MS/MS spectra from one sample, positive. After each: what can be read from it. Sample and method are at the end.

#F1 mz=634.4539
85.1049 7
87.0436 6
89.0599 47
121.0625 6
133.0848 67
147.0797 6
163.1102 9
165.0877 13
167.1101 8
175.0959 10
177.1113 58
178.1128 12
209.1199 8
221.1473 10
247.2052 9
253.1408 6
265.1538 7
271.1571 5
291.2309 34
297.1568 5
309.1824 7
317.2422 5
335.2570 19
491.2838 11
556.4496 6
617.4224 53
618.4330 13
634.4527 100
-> Assigned ions: 617.4224 C33H61O10+, 335.2570 C21H35O3+, 291.2309 C19H31O2+, 177.1113 C8H17O4+, 133.0848 C6H13O3+, 89.0599 C4H9O2+. [M+NH4]+ of C33H60O10: Nonoxynol-9, CCCCCCCCCc1ccc(OCCOCCOCCOCCOCCOCCOCCOCCOCCO)cc1, or an isomer much like it. It comes off at 5.9 min.
Chance of each structure for C33H60O10 [M+NH4]+: Nonoxynol-9, CCCCCCCCCc1ccc(OCCOCCOCCOCCOCCOCCOCCOCCOCCO)cc1: 0.14; CCCCCCC(C)(C)c1ccc(OCCOCCOCCOCCOCCOCCOCCOCCOCCO)cc1: 0.07; CCC(C)CC(C)(CC)c1ccc(OCCOCCOCCOCCOCCOCCOCCOCCOCCO)cc1: 0.03; not listed: 0.76

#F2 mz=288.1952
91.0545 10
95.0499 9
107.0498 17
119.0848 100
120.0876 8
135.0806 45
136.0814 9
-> Ion C18H26NO2+, likely [M+NH4]+ of C18H22O2; structure open. Likely class: Benzene and substituted derivatives. It comes off at 7.1 min.
Chance of each structure for C18H22O2 [M+NH4]+: Dicumyl peroxide, CC(C)(OOC(C)(C)c1ccccc1)c1ccccc1: 0.10; not listed: 0.90

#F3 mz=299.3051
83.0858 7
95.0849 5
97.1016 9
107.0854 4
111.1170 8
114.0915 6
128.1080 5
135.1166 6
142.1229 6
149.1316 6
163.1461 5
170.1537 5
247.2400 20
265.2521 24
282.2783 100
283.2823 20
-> Composition C18H39N2O+; not identified further. It comes off at 8.3 min.

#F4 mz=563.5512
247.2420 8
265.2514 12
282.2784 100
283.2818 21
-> Peaks explained: 282.2784 C18H36NO+, 265.2514 C18H33O+, 247.2420 C18H31+. Composition C36H71N2O2+; not identified further. Likely class: Fatty Acyls. It comes off at 8.4 min.

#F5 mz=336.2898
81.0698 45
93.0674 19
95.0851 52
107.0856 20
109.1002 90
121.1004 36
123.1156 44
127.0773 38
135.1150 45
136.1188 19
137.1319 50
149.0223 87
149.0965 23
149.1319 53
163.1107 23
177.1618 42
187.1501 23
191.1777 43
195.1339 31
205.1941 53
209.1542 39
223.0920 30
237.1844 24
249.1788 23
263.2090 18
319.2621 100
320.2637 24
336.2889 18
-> Main product ions: 319.2621 C21H35O2+, 109.1002 C8H13+. Composition C21H38NO2+; not identified further. It comes off at 9.4 min.

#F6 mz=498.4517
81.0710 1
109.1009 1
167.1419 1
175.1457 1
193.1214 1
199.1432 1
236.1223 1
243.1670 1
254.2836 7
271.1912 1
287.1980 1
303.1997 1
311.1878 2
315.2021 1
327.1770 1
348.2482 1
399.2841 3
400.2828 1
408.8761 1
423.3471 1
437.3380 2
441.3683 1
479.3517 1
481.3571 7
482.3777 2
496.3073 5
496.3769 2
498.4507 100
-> Unassigned. It comes off at 10.5 min.

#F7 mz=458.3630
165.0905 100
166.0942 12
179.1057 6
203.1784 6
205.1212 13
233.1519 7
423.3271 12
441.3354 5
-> Main product ions: 423.3271 C29H43O2+, 205.1212 C13H17O2+, 165.0905 C10H13O2+. Composition C29H48NO3+; not identified further. It comes off at 11.0 min.

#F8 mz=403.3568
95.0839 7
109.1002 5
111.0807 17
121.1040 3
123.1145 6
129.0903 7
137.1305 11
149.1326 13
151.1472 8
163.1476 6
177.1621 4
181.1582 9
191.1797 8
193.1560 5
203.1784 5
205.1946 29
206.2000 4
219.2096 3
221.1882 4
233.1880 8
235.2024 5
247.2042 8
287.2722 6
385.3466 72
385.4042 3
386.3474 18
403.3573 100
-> Fragment formulas: 385.3466 C27H45O+, 205.1946 C15H25+, 111.0807 C7H11O+. Composition C27H47O2+; not identified further. It comes off at 11.6 min.

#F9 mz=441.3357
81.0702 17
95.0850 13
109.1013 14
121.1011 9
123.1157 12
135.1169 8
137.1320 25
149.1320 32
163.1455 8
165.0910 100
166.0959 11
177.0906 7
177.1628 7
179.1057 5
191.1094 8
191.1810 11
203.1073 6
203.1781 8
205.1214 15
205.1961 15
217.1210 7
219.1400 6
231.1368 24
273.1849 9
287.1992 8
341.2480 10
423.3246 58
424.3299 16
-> Fragments: 423.3246 C29H43O2+, 165.0910 C10H13O2+. Composition C29H45O3+; not identified further. Likely class: Prenol lipids. It comes off at 12.7 min.

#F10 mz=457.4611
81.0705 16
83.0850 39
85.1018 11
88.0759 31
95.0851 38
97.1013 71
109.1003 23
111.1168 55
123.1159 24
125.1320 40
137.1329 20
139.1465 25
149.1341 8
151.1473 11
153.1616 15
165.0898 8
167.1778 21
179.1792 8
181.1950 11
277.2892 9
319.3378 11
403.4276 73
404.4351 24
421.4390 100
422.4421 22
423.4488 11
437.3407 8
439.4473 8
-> Assigned ions: 421.4390 C29H57O+, 403.4276 C29H55+. Ion C29H61O3+, likely [M+H]+ of C29H60O3; structure open. Likely class: Fatty Acyls. It comes off at 13.5 min.

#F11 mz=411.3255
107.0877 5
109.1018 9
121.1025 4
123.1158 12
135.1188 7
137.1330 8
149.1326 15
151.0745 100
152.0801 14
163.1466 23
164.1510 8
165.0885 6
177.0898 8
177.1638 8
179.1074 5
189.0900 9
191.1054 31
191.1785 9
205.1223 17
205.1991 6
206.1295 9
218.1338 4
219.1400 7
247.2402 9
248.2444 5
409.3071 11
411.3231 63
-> Assigned ions: 247.2402 C18H31+, 205.1223 C13H17O2+, 191.1054 C12H15O2+, 151.0745 C9H11O2+. Ion C28H43O2+, likely [M+H]+ of C28H42O2; structure open. It comes off at 13.8 min.
Chance of each structure for C28H42O2 [M+H]+: CC(C=CC=C(C)CCCC(C)C)=CCCC1(C)CCc2c(C)c(O)cc(C)c2O1: 0.17; gamma-Tocotrienol, CC(C)=CCCC(C)=CCCC(C)=CCCC1(C)CCc2cc(O)c(C)c(C)c2O1: 0.07; not listed: 0.76

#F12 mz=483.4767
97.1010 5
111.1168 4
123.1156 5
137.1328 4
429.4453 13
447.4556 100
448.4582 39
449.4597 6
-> Ion C31H63O3+, likely [M+H]+ of C31H62O3; structure open. It comes off at 14.3 min.

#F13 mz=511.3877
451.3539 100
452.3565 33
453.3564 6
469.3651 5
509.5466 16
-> No confident match or formula. It comes off at 14.4 min.

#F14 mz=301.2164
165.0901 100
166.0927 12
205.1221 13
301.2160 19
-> Peaks explained: 205.1221 C13H17O2+, 165.0901 C10H13O2+. Composition C20H29O2+; not identified further. It comes off at 14.7 min.

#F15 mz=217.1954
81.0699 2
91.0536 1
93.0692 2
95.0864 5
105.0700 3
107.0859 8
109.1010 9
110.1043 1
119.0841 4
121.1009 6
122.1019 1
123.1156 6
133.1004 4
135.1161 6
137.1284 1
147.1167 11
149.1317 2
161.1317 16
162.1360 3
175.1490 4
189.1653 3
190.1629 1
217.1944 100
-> Composition C16H25+; not identified further. It comes off at 14.8 min.

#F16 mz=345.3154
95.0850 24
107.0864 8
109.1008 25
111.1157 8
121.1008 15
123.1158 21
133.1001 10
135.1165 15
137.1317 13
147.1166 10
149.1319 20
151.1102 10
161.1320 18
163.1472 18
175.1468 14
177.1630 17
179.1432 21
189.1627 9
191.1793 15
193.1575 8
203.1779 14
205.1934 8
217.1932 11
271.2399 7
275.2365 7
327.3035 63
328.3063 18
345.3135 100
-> Fragments: 327.3035 C24H39+, 109.1008 C8H13+, 95.0850 C7H11+. Composition C24H41O+; not identified further. It comes off at 14.8 min.

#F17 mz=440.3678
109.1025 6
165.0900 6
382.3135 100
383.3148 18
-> Unknown. It comes off at 15.0 min.

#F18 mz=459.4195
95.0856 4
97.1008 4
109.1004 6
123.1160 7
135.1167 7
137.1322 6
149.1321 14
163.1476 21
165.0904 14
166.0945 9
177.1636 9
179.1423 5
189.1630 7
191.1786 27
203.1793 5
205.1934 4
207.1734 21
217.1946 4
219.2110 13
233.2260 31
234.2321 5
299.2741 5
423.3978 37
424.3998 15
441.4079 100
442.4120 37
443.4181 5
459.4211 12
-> Fragments: 441.4079 C31H53O+, 423.3978 C31H51+, 233.2260 C17H29+, 219.2110 C16H27+, 207.1734 C14H23O+, 165.0904 C10H13O2+. Ion C31H55O2+, likely [M+H]+ of C31H54O2; structure open. It comes off at 15.3 min.

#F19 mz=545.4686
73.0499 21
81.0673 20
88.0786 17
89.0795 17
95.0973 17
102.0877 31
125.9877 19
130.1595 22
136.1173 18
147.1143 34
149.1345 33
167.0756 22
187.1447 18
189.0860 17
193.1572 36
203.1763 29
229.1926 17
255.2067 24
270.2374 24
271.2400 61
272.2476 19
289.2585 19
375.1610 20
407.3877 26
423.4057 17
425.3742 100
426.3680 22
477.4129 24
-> No confident match or formula. It comes off at 15.7 min.

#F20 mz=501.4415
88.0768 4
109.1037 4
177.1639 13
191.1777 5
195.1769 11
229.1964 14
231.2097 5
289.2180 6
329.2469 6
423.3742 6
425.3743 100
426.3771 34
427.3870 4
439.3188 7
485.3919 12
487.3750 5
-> Not annotated. It comes off at 15.8 min.

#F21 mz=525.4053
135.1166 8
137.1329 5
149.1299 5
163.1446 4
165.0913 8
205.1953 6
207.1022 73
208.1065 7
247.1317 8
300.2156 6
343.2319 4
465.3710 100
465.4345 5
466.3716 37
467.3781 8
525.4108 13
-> Composition C33H53N2O3+; not identified further. This ion alone may not settle the call. It comes off at 15.9 min.

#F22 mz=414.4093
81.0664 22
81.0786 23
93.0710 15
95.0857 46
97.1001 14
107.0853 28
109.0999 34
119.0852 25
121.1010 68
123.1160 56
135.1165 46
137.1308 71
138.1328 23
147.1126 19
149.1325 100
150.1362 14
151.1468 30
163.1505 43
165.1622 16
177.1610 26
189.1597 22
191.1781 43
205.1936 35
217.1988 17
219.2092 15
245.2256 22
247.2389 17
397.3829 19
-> Fragments: 245.2256 C18H29+, 119.0852 C9H11+, 107.0853 C8H11+, 95.0857 C7H11+. Composition C29H52N+; not identified further. It comes off at 16.1 min.

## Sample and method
Source given for the study: eudicotyledons
Instrument: Maxis II q-TOF
Study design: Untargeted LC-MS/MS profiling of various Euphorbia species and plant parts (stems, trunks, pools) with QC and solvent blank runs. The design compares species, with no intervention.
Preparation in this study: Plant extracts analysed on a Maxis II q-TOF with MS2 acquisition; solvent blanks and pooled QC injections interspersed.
Dataset: Various plant parts
Tags: Euphorbia, LC-MS
MassIVE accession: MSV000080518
